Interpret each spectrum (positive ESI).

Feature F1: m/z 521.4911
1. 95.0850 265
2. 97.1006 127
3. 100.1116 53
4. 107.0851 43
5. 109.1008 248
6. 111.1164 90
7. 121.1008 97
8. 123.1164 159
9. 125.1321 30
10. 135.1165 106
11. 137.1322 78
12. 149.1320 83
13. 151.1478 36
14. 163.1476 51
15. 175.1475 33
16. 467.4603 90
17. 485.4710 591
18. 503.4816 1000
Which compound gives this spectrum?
Ion formula C34H65O3+; adduct and structure open. Class: Fatty Acyls. Elutes at 13.0 min.
Peak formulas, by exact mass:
95.0850 C7H11+
97.1006 C7H13+
107.0851 C8H11+
109.1008 C8H13+
111.1164 C8H15+
121.1008 C9H13+
123.1164 C9H15+
135.1165 C10H15+
137.1322 C10H17+
149.1320 C11H17+
163.1476 C12H19+
467.4603 C34H59+ (3 H2O lost)
485.4710 C34H61O+ (2 H2O lost)
503.4816 C34H63O2+ (H2O lost)

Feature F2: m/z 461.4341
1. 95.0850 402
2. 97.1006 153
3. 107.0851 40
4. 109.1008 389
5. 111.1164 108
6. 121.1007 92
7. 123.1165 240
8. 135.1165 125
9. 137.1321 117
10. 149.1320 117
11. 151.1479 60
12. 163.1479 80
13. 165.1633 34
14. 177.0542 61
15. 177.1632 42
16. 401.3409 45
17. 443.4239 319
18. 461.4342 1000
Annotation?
Ion formula probably C31H57O2+. Elutes at 13.2 min.
Peak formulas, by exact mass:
95.0850 C7H11+
97.1006 C7H13+
107.0851 C8H11+
109.1008 C8H13+
111.1164 C8H15+
121.1007 C9H13+
123.1165 C9H15+
135.1165 C10H15+
137.1321 C10H17+
149.1320 C11H17+
151.1479 C11H19+
163.1479 C12H19+
165.1633 C12H21+
177.1632 C13H21+
443.4239 C31H55O+ (H2O lost)
461.4342 precursor

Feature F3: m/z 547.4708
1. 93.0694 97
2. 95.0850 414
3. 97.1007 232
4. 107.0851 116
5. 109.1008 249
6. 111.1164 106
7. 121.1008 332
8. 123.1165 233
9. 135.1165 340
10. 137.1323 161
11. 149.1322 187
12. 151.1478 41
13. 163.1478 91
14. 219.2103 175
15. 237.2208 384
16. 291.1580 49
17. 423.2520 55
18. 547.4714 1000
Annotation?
Ion formula C35H63O4+; adduct and structure open. Class: Glycerolipids. Elutes at 13.8 min.
Peak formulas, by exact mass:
93.0694 C7H9+
95.0850 C7H11+
97.1007 C7H13+
107.0851 C8H11+
109.1008 C8H13+
111.1164 C8H15+
121.1008 C9H13+
123.1165 C9H15+
135.1165 C10H15+
137.1323 C10H17+
149.1322 C11H17+
151.1478 C11H19+
163.1478 C12H19+
219.2103 C16H27+
237.2208 C16H29O+
547.4714 precursor

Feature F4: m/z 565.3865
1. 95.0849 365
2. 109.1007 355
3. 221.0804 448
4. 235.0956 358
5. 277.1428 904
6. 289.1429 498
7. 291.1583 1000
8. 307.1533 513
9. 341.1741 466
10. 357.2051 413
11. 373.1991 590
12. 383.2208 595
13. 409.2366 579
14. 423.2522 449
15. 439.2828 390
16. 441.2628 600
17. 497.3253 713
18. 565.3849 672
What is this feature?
Ion formula C36H53O5+; adduct and structure open. Class: Prenol lipids. Elutes at 14.1 min.
Peak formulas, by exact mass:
95.0849 C7H11+
109.1007 C8H13+
221.0804 C12H13O4+
235.0956 C13H15O4+
277.1428 C16H21O4+
289.1429 C17H21O4+
291.1583 C17H23O4+
307.1533 C17H23O5+
341.1741 C21H25O4+
357.2051 C22H29O4+
373.1991 C22H29O5+
383.2208 C24H31O4+
409.2366 C26H33O4+
423.2522 C27H35O4+
439.2828 C28H39O4+
441.2628 C27H37O5+
497.3253 C31H45O5+ (C5H8 lost)
565.3849 precursor

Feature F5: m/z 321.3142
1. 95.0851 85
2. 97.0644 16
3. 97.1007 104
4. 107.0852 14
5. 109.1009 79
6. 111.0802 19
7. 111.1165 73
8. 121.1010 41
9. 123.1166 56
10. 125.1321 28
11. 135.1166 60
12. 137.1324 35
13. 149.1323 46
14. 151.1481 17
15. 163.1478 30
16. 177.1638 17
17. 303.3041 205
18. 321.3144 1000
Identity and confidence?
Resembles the [M+H-H2O]+ spectrum of Lactobacillic acid (CCCCCCC1CC1CCCCCCCCCC(=O)O, m/z 279.2682); the precursor differs by +C3H6. That gives C22H41O+. Elutes at 14.4 min.
Peak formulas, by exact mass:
95.0851 C7H11+
97.0644 C6H9O+
97.1007 C7H13+
107.0852 C8H11+
109.1009 C8H13+
111.0802 C7H11O+
111.1165 C8H15+
121.1010 C9H13+
123.1166 C9H15+
125.1321 C9H17+
135.1166 C10H15+
137.1324 C10H17+
149.1323 C11H17+
151.1481 C11H19+
163.1478 C12H19+
177.1638 C13H21+
303.3041 C22H39+ (H2O lost)
321.3144 precursor

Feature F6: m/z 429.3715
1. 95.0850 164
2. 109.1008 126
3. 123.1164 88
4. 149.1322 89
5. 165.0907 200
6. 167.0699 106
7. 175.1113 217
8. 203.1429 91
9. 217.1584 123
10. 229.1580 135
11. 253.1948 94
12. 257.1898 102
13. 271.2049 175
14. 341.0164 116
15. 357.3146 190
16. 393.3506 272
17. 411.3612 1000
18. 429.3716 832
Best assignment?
Likely formula C29H48O2 ([M+H]+, ion C29H49O2+). Elutes at 15.7 min.
Candidates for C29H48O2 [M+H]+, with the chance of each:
CCC(CCC(C)C1CCC2C3C(=O)C=C4CC(O)CCC4(C)C3CCC12C)C(C)C: 12%
CCC(CCC(C)C1CCC2C3C(C=O)=C4CC(O)CCC4(C)C3CCC12C)C(C)C: 8%
Stigmastane-3,6-dione, CCC(CCC(C)C1CCC2C3CC(=O)C4CC(=O)CCC4(C)C3CCC12C)C(C)C: 4%
none of these: 76%
Peak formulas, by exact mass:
95.0850 C7H11+
109.1008 C8H13+
123.1164 C9H15+
149.1322 C11H17+
165.0907 C10H13O2+
175.1113 C12H15O+
203.1429 C14H19O+
217.1584 C15H21O+
229.1580 C16H21O+
257.1898 C18H25O+
271.2049 C19H27O+
357.3146 C25H41O+ (C4H8O lost)
393.3506 C29H45+ (2 H2O lost)
411.3612 C29H47O+ (H2O lost)
429.3716 precursor

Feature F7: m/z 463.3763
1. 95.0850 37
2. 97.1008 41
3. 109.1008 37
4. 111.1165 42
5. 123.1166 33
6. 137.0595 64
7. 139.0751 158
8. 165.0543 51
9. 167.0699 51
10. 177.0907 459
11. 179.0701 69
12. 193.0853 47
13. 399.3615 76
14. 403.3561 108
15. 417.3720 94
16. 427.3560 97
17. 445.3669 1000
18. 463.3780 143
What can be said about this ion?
Likely formula C29H50O4 ([M+H]+, ion C29H51O4+). Elutes at 15.8 min.
Candidates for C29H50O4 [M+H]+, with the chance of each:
CC1=C(C)C(=O)C2(CCC(C)(O)CCCC(C)CCCC(C)CCCC(C)C)OC2(C)C1=O: 12%
Alpha-Tocospiro A, CC(=O)C1(O)C(C)=C(C)C(=O)C12CCC(C)(CCCC(C)CCCC(C)CCCC(C)C)O2: 11%
CC1=C(CCC(C)(O)CCCC(C)CCCC(C)CCCC(C)C)C(=O)C2(C)OC2(C)C1=O: 11%
CC(=O)C12OC(C)(CCCC(C)CCCC(C)CCCC(C)C)CCC1(O)C(=O)C(C)=C2C: 5%
CC1=C2CCC(C)(CCCC(C)CCCC(C)CCCC(C)C)OC23OC3(C)C(C)(O)C1=O: 3%
none of these: 58%
Peak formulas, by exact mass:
97.1008 C7H13+
111.1165 C8H15+
137.0595 C8H9O2+
139.0751 C8H11O2+
165.0543 C9H9O3+
167.0699 C9H11O3+
177.0907 C11H13O2+
179.0701 C10H11O3+
193.0853 C11H13O3+
399.3615 C28H47O+ (CH2O2 + H2O lost)
403.3561 C27H47O2+ (C2H4O2 lost)
417.3720 C28H49O2+ (CH2O2 lost)
427.3560 C29H47O2+ (2 H2O lost)
445.3669 C29H49O3+ (H2O lost)
463.3780 precursor

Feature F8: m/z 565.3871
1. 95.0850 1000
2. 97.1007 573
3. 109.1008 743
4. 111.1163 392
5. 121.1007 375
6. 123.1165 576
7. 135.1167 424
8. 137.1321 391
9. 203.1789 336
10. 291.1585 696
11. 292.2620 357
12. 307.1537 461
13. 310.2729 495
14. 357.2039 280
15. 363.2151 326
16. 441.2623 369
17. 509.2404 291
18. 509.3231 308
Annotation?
Ion formula probably C36H53O5+. Elutes at 16.2 min.
Peak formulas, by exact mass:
95.0850 C7H11+
97.1007 C7H13+
109.1008 C8H13+
111.1163 C8H15+
121.1007 C9H13+
123.1165 C9H15+
135.1167 C10H15+
137.1321 C10H17+
203.1789 C15H23+
291.1585 C17H23O4+
307.1537 C17H23O5+
357.2039 C22H29O4+
363.2151 C21H31O5+
441.2623 C27H37O5+
509.3231 C32H45O5+ (C4H8 lost)

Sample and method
Source given for the study: soil microbial community
Instrument: LTQ Orbitrap Velos Pro
Material: arid grassland soil
Method: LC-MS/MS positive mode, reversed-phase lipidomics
Time: 90 min after wet-up
Treatment: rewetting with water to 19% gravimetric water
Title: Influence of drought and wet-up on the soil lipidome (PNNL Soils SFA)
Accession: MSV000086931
